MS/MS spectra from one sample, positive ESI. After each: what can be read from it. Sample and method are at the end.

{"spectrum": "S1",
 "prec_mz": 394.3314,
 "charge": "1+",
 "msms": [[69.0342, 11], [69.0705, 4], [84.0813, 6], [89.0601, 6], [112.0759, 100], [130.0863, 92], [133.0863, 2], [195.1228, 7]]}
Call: Ion C24H44NO3+, likely [M+H]+ of C24H43NO3; structure open. Confidence 0.84. CE 27.5.
Assigned peaks: 69.0342 C4H5O+; 84.0813 C5H10N+; 112.0759 C6H10NO+; 130.0863 C6H12NO2+

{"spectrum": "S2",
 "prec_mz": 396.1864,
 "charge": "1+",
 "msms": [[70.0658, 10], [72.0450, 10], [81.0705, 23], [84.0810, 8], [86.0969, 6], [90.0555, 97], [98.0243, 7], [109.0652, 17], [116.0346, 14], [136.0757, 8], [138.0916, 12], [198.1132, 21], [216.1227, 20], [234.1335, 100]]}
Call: Ion C16H30NO10+, likely [M+H]+ of C16H29NO10; structure open. Class: Fatty Acyls. Confidence 0.97. CE 27.5.
Assigned peaks: 70.0658 C4H8N+; 72.0450 C3H6NO+; 81.0705 C6H9+; 84.0810 C5H10N+; 86.0969 C5H12N+; 90.0555 C3H8NO2+; 98.0243 C4H4NO2+; 109.0652 C7H9O+; 116.0346 C4H6NO3+; 136.0757 C8H10NO+; 138.0916 C8H12NO+; 198.1132 C10H16NO3+; 216.1227 C10H18NO4+; 234.1335 C10H20NO5+

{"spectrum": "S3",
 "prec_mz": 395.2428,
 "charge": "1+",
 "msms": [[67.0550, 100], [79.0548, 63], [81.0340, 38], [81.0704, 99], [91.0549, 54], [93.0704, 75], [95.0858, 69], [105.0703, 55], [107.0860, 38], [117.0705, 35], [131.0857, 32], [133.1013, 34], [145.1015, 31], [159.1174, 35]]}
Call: Composition C22H35O6+; not identified further. Confidence 0.99. CE 27.5.
Assigned peaks: 67.0550 C5H7+; 79.0548 C6H7+; 81.0340 C5H5O+; 81.0704 C6H9+; 91.0549 C7H7+; 93.0704 C7H9+; 95.0858 C7H11+; 105.0703 C8H9+; 107.0860 C8H11+; 117.0705 C9H9+; 131.0857 C10H11+; 133.1013 C10H13+; 145.1015 C11H13+; 159.1174 C12H15+

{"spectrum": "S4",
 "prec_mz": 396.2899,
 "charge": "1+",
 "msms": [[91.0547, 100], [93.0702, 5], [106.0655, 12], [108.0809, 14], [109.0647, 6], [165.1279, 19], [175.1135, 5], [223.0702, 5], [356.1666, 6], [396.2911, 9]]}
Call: Ion C26H38NO2+, likely [M+H]+ of C26H37NO2; structure open. Confidence 0.87. CE 27.5.
Assigned peaks: 91.0547 C7H7+; 93.0702 C7H9+; 106.0655 C7H8N+; 108.0809 C7H10N+; 109.0647 C7H9O+; 165.1279 C11H17O+; 396.2911 C26H38NO2+ precursor

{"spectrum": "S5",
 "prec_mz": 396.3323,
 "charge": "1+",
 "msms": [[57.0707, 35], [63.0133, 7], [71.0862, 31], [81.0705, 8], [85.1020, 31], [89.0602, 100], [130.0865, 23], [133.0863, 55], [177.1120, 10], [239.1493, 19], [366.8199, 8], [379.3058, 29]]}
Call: Composition C20H46NO6+; not identified further. Class: Organooxygen compounds. Confidence 1.00. CE 27.5.
Assigned peaks: 57.0707 C4H9+; 71.0862 C5H11+; 81.0705 C6H9+; 85.1020 C6H13+; 89.0602 C4H9O2+; 133.0863 C6H13O3+; 177.1120 C8H17O4+; 239.1493 C10H23O6+; 379.3058 C20H43O6+ (NH3 lost)

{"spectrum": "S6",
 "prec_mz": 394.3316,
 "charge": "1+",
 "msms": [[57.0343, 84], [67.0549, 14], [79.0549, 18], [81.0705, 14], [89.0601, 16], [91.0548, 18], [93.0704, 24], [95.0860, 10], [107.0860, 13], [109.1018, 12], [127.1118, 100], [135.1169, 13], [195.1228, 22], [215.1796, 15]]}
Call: Composition C24H44NO3+; not identified further. Confidence 0.91. CE 27.5.
Assigned peaks: 57.0343 C3H5O+; 67.0549 C5H7+; 79.0549 C6H7+; 81.0705 C6H9+; 91.0548 C7H7+; 93.0704 C7H9+; 95.0860 C7H11+; 107.0860 C8H11+; 109.1018 C8H13+; 127.1118 C8H15O+; 135.1169 C10H15+; 215.1796 C16H23+

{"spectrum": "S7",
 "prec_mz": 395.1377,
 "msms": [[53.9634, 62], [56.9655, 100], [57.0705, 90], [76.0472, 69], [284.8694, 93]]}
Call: Unknown. CE 27.5.

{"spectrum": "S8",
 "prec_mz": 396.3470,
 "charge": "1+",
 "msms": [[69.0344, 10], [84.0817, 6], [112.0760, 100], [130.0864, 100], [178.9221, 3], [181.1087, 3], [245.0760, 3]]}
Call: Composition C24H46NO3+; not identified further. Confidence 0.97. CE 27.5.
Assigned peaks: 69.0344 C4H5O+; 84.0817 C5H10N+; 112.0760 C6H10NO+; 130.0864 C6H12NO2+

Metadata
Source given for the study: Marchantia polymorpha
Mass spectrometer: Q Exactive
Data set: Reference metabolome of Marchantia polymorpha, several tissues, redundant spectra removed
